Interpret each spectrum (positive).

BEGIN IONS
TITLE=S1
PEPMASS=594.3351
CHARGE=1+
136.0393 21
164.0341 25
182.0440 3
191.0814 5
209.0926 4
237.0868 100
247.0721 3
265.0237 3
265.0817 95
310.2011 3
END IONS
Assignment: Not annotated. Eluted at 7.0 min.

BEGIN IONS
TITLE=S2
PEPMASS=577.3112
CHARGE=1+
136.0392 39 C7H6NO2+
160.0391 18 C9H6NO2+
164.0341 16 C8H6NO3+
178.0497 29 C9H8NO3+
191.0815 8 C10H11N2O2+
215.0813 9 C12H11N2O2+
237.0867 100 C11H13N2O4+
261.0867 36 C13H13N2O4+
265.0816 33 C12H13N2O5+
279.0973 64 C13H15N2O5+
END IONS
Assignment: Ion formula C30H45N2O9+; adduct and structure open. Confidence 1.00. Eluted at 7.1 min.

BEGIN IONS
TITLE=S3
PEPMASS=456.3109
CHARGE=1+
81.0704 36 C6H9+
91.0546 55 C7H7+
121.1013 54 C9H13+
139.1116 80 C9H15O+
167.1065 100 C10H15O2+
281.1535 39 C19H21O2+
361.2521 43 C26H33O+ loss of C2H9NO3
403.2628 73 C28H35O2+ loss of 2 H2O + NH3
421.2733 64 C28H37O3+ loss of H2O + NH3
439.2838 58 C28H39O4+ loss of NH3
END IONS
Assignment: Formula only (level 4): ion C28H42NO4+; adduct uncertain. Eluted at 7.2 min.

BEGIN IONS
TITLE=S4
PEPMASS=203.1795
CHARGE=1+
81.0703 38 C6H9+
95.0858 83 C7H11+
107.0856 27 C8H11+ loss of C7H12
109.1012 67 C8H13+ loss of C7H10
119.0855 37 C9H11+ loss of C6H12
123.1167 33 C9H15+ loss of C6H8
133.1009 49 C10H13+ loss of C5H10
147.1164 49 C11H15+ loss of C4H8
161.1320 57 C12H17+ loss of C3H6
203.1789 100 precursor
END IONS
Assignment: Ion formula C15H23+; adduct and structure open. Confidence 1.00. Eluted at 7.2 min.

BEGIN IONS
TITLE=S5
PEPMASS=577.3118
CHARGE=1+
136.0393 28 C7H6NO2+
154.0497 4 C7H8NO3+
164.0341 24 C8H6NO3+
182.0447 4 C8H8NO4+
191.0814 7 C10H11N2O2+
209.0920 4
219.0766 2
237.0868 100 C11H13N2O4+
247.0715 2
265.0818 57 C12H13N2O5+
END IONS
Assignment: Ion formula C30H45N2O9+; adduct and structure open. Confidence 1.00. Eluted at 7.2 min.

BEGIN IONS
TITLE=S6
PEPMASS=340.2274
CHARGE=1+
81.0704 7 C6H9+
95.0859 19 C7H11+
107.0858 6 C8H11+
109.1014 14 C8H13+
119.0856 6 C9H11+
123.1168 6 C9H15+
133.1011 10 C10H13+
147.1166 10 C11H15+
161.1323 17 C12H17+
203.1792 100 C15H23+
END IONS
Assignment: Ion formula C22H30NO2+; adduct and structure open. Confidence 1.00. Eluted at 7.2 min.

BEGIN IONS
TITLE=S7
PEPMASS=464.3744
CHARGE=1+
81.0704 5 C6H9+
95.0859 13 C7H11+
109.1014 10 C8H13+
123.1169 5 C9H15+
133.1011 6 C10H13+
147.1167 7 C11H15+
149.0232 17 C8H5O3+
161.1323 11 C12H17+
203.1793 100 C15H23+
209.1534 18 C13H21O2+
END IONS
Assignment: C28H50NO4+; most likely C28H46O4 as [M+NH4]+. No structure assigned. Confidence 0.99. Eluted at 7.3 min.

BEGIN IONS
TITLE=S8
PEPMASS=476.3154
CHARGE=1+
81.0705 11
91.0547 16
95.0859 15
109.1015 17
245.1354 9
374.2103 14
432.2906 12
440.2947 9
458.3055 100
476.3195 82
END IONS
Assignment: Unknown. Eluted at 7.4 min.

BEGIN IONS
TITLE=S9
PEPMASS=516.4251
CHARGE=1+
81.0704 9 C6H9+
85.1017 6 C6H13+
95.0860 12 C7H11+
109.1015 12 C8H13+
127.1118 46 C8H15O+
137.1325 2
155.1429 13 C10H19O+
327.2527 57 C19H35O4+
355.2840 100 C21H39O4+
448.2919 2
END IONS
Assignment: C29H58NO6+; most likely C29H54O6 as [M+NH4]+. No structure assigned. Confidence 0.97. Eluted at 7.4 min.

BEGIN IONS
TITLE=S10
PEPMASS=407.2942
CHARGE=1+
91.0547 100 C7H7+
105.0702 32 C8H9+
109.1014 40 C8H13+
117.0700 58 C9H9+
129.0699 29 C10H9+
147.1167 27 C11H15+
281.1534 24 C19H21O2+
361.2885 27 C27H37+ loss of CH2O2
389.2838 28 C28H37O+ loss of H2O
407.2933 30 precursor
END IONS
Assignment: Best ion formula, uncertain: C28H39O2+. Confidence 0.78. Eluted at 7.4 min.

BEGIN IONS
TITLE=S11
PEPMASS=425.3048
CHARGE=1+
81.0704 30 C6H9+
91.0547 100 C7H7+
105.0702 31 C8H9+
109.1014 41 C8H13+
117.0700 59 C9H9+
129.0699 29 C10H9+
147.1168 31 C11H15+
361.2888 34 C27H37+ loss of CH2O2 + H2O
389.2833 42 C28H37O+ loss of 2 H2O
407.2943 65 C28H39O2+ loss of H2O
END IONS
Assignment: Ion formula C28H41O3+; adduct and structure open. Confidence 0.98. Eluted at 7.5 min.

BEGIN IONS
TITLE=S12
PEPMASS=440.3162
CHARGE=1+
81.0704 30 C6H9+
91.0546 15 C7H7+
95.0859 12 C7H11+
109.1014 14 C8H13+
123.1169 100 C9H15+
151.1116 16 C10H15O+
281.1533 29 C19H21O2+
321.2207 25 C23H29O+
405.2784 14 C28H37O2+ loss of H2O + NH3
423.2889 52 C28H39O3+ loss of NH3
END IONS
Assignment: Ion formula C28H42NO3+; adduct and structure open. Confidence 1.00. Eluted at 7.5 min.

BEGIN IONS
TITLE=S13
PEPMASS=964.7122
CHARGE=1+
83.0864 7 C6H11+
85.1016 18 C6H13+
87.0446 16 C4H7O2+
89.0602 100 C4H9O2+
97.1018 6 C7H13+
117.0910 14 C6H13O2+
131.0703 5 C6H11O3+
133.0859 48 C6H13O3+
177.1117 15 C8H17O4+
313.3111 4
END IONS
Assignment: C48H102NO17+; most likely C48H98O17 as [M+NH4]+. No structure assigned. Confidence 0.95. Eluted at 7.6 min.
Candidates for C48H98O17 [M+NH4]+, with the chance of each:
- CCCCCCCCCCCCCCCCOCCOCCOCCOCCOCCOCCOCCOCCOCCOCCOCCOCCOCCOCCOCCOCCO 30%
- something else 70%

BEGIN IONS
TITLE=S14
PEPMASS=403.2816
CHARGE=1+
83.0497 5 C5H7O+
106.9988 1
111.0443 17 C6H7O2+
120.0444 1
124.0249 1
133.0260 23 C6H6NaO2+
293.2448 18 C17H34NaO2+
314.2502 2
403.2816 100 precursor
END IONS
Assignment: C23H40NaO4+; most likely C23H40O4 as [M+Na]+. No structure assigned. Confidence 0.98. Eluted at 7.6 min.
Candidates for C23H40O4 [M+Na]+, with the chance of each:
- CCCCCCCCCCCCCCCCC(=O)OCc1ccc(CO)o1 (in silico) 15%
- something else 85%

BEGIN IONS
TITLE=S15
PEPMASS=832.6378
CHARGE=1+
83.0860 6 C6H11+
85.1017 18 C6H13+
87.0445 12 C4H7O2+
89.0602 100 C4H9O2+
97.1015 8 C7H13+
111.1171 6 C8H15+
117.0912 11 C6H13O2+
133.0860 52 C6H13O3+
177.1122 18 C8H17O4+
313.3104 5 C20H41O2+
END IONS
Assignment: C42H90NO14+; most likely C42H86O14 as [M+NH4]+. No structure assigned. Confidence 0.95. Eluted at 7.7 min.
Candidates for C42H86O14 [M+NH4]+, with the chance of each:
- CCCCCCCCCCCCCCCCOCCOCCOCCOCCOCCOCCOCCOCCOCCOCCOCCOCCOCCO 30%
- something else 70%

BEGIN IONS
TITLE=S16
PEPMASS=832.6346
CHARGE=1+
85.1014 16 C6H13+
87.0446 15 C4H7O2+
89.0602 100 C4H9O2+
97.1016 8 C7H13+
117.0911 11 C6H13O2+
133.0859 45 C6H13O3+
177.1125 16 C8H17O4+
223.0601 7 C11H11O5+
306.8728 5
306.9012 5
END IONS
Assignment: C42H90NO14+; most likely C42H86O14 as [M+NH4]+. No structure assigned. Confidence 0.93. Eluted at 7.7 min.
Candidates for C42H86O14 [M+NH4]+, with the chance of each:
- CCCCCCCCCCCCCCCCOCCOCCOCCOCCOCCOCCOCCOCCOCCOCCOCCOCCOCCO 30%
- something else 70%

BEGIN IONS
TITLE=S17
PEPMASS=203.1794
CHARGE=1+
81.0704 26 C6H9+
95.0859 59 C7H11+
107.0858 21 C8H11+ loss of C7H12
109.1014 48 C8H13+ loss of C7H10
119.0857 28 C9H11+ loss of C6H12
123.1169 22 C9H15+ loss of C6H8
133.1012 37 C10H13+ loss of C5H10
147.1167 42 C11H15+ loss of C4H8
161.1324 42 C12H17+ loss of C3H6
203.1793 100 precursor
END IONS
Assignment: Ion formula C15H23+; adduct and structure open. Confidence 1.00. Eluted at 7.7 min.

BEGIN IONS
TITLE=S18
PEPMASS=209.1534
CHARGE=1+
79.0548 41 C6H7+
81.0705 71 C6H9+
93.0703 83 C7H9+
95.0860 49 C7H11+
107.0859 97 C8H11+
121.1013 46 C9H13+ loss of C4H8O2
123.1170 76 C9H15+ loss of C4H6O2
149.1325 69 C11H17+ loss of C2H4O2
163.1481 100 C12H19+ loss of CH2O2
191.1429 94 C13H19O+ loss of H2O
END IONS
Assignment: Ion formula C13H21O2+; adduct and structure open. Confidence 1.00. Eluted at 7.8 min.

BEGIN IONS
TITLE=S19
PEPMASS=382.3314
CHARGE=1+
81.0704 5 C6H9+
95.0859 13 C7H11+
107.0855 3
109.1015 7 C8H13+
123.1170 4
133.1012 6 C10H13+
147.1166 6 C11H15+
161.1323 11 C12H17+
203.1793 100 C15H23+
382.3296 6 precursor
END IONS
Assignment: C23H44NO3+; most likely C23H40O3 as [M+NH4]+. No structure assigned. Confidence 0.97. Eluted at 7.8 min.

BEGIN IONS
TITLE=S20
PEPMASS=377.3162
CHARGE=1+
81.0705 2
95.0858 1
121.0761 1
135.0917 100 C8H11N2+
149.1072 6 C9H13N2+
153.1022 26 C8H13N2O+
167.1181 1
377.3166 36 precursor
END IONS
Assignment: C23H41N2O2+; most likely C23H40N2O2 as [M+H]+. No structure assigned. Confidence 0.78. Eluted at 7.9 min.
Candidates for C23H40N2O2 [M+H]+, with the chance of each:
- CCCCCCCCCCCCCCC(=O)OCc1nc(C)c(C)nc1C (in silico) 18%
- something else 82%

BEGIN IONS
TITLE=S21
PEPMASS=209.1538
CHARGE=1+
81.0704 52 C6H9+
93.0703 82 C7H9+
95.0859 52 C7H11+
107.0858 96 C8H11+
121.1013 43 C9H13+ loss of C4H8O2
123.1169 70 C9H15+ loss of C4H6O2
149.1324 66 C11H17+ loss of C2H4O2
163.1479 100 C12H19+ loss of CH2O2
173.1323 41 C13H17+ loss of 2 H2O
191.1429 93 C13H19O+ loss of H2O
END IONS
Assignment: Ion formula C13H21O2+; adduct and structure open. Confidence 1.00. Eluted at 7.9 min.

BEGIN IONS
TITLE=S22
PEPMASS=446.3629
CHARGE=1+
81.0704 6 C6H9+
95.0860 11 C7H11+
109.1015 8 C8H13+
147.1167 6 C11H15+
161.1324 10 C12H17+
163.1480 7 C12H19+
191.1429 9 C13H19O+
203.1794 100 C15H23+
209.1534 21 C13H21O2+
311.2945 9 C20H39O2+
END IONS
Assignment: C28H48NO3+; most likely C28H44O3 as [M+NH4]+. No structure assigned. Confidence 0.95. Eluted at 8.0 min.

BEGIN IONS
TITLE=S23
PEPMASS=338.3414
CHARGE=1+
81.0704 31 C6H9+
83.0860 53 C6H11+
95.0859 37 C7H11+
97.1016 51 C7H13+
111.1171 26 C8H15+
121.1013 25 C9H13+
135.1168 28 C10H15+
303.3043 33 C22H39+ loss of H2O + NH3
321.3148 41 C22H41O+ loss of NH3
338.3414 100 precursor
END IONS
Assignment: Ion formula C22H44NO+; adduct and structure open. Possibly formed in the source. Confidence 1.00. Eluted at 8.1 min.

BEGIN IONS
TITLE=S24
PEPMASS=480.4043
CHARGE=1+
81.0704 24 C6H9+
93.0703 23 C7H9+
95.0859 18 C7H11+
107.0858 33 C8H11+
123.1169 30 C9H15+
149.1324 51 C11H17+
163.1480 87 C12H19+
173.1325 24 C13H17+
191.1429 100 C13H19O+
209.1534 65 C13H21O2+
END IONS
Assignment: Ion formula C29H54NO4+; adduct and structure open. Confidence 0.95. Eluted at 8.1 min.

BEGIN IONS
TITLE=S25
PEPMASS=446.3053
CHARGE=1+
91.0547 11 C7H7+
117.0698 3 C9H9+
129.0699 5 C10H9+
155.0855 4 C12H11+
203.1793 11 C15H23+
311.2943 7
344.2003 8 C24H26NO+
360.1950 9 C24H26NO2+ loss of C6H14
428.2946 10 C30H38NO+ loss of H2O
446.3048 100 precursor
END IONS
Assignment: Ion formula C30H40NO2+; adduct and structure open. Confidence 0.95. Eluted at 8.1 min.

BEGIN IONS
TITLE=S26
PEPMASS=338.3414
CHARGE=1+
81.0704 28 C6H9+
83.0860 51 C6H11+
95.0859 33 C7H11+
97.1016 53 C7H13+
111.1171 25 C8H15+
121.1014 23 C9H13+
135.1168 28 C10H15+
303.3043 36 C22H39+ loss of H2O + NH3
321.3149 40 C22H41O+ loss of NH3
338.3413 100 precursor
END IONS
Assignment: C22H44NO+; most likely C22H43NO as [M+H]+. No structure assigned. Class: Fatty Acyls. Confidence 0.97. Eluted at 8.2 min.

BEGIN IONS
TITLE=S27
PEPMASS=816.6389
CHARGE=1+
83.0860 4 C6H11+
85.1017 17 C6H13+
87.0446 10 C4H7O2+
89.0602 100 C4H9O2+
97.1017 7 C7H13+
111.1169 5 C8H15+
117.0912 9 C6H13O2+
133.0860 52 C6H13O3+
177.1121 18 C8H17O4+
816.6398 6 precursor
END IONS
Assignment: C42H90NO13+; most likely C42H86O13 as [M+NH4]+. No structure assigned. Class: Organooxygen compounds. Confidence 0.97. Eluted at 8.3 min.
Candidates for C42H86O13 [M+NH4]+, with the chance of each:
- CCCCCCCCCCCCCCCCCCOCCOCCOCCOCCOCCOCCOCCOCCOCCOCCOCCOCCO 30%
- something else 70%

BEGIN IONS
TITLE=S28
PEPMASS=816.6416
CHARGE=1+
83.0861 5 C6H11+
85.1017 15 C6H13+
87.0445 12 C4H7O2+
89.0602 100 C4H9O2+
97.1017 8 C7H13+
111.1171 4 C8H15+
117.0912 11 C6H13O2+
133.0859 56 C6H13O3+
177.1120 18 C8H17O4+
341.3416 4
END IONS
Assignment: C42H90NO13+; most likely C42H86O13 as [M+NH4]+. No structure assigned. Confidence 0.97. Eluted at 8.3 min.
Candidates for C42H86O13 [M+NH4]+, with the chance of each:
- CCCCCCCCCCCCCCCCCCOCCOCCOCCOCCOCCOCCOCCOCCOCCOCCOCCOCCO 30%
- something else 70%

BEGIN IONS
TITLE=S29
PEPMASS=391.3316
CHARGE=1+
81.0704 3
95.0860 3
121.0762 98 C7H9N2+
135.0917 100 C8H11N2+
139.0865 45 C7H11N2O+
149.0233 22
149.1073 20 C9H13N2+
153.1021 22 C8H13N2O+
167.1177 4 C9H15N2O+
391.3318 62 precursor
END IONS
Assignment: Best ion formula, uncertain: C24H43N2O2+. Confidence 0.59. Eluted at 8.3 min.

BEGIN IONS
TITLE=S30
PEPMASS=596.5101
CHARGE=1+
83.0860 6 C6H11+
85.1017 19 C6H13+
89.0602 100
97.1014 8 C7H13+
117.0913 5 C6H13O2+
133.0859 61
177.1119 18
327.2008 9 C14H31O8+
341.3407 4
579.4839 14 C32H67O8+ loss of NH3
END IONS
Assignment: C32H70NO8+; most likely C32H66O8 as [M+NH4]+. No structure assigned. Confidence 0.97. Eluted at 8.4 min.
Candidates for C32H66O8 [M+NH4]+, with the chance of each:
- CCCCCCCCCCCCCCCCCCOCCOCCOCCOCCOCCOCCOCCO 51%
- something else 49%

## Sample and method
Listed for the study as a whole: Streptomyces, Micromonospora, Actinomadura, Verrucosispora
Mass spectrometer: Q Exactive
Time: 7 days
Method: Q Exactive, C18, positive mode
Material: bacterial culture crude extract
Extract: ethyl acetate
Medium: medium A1
Strain: PTE-040
Dataset: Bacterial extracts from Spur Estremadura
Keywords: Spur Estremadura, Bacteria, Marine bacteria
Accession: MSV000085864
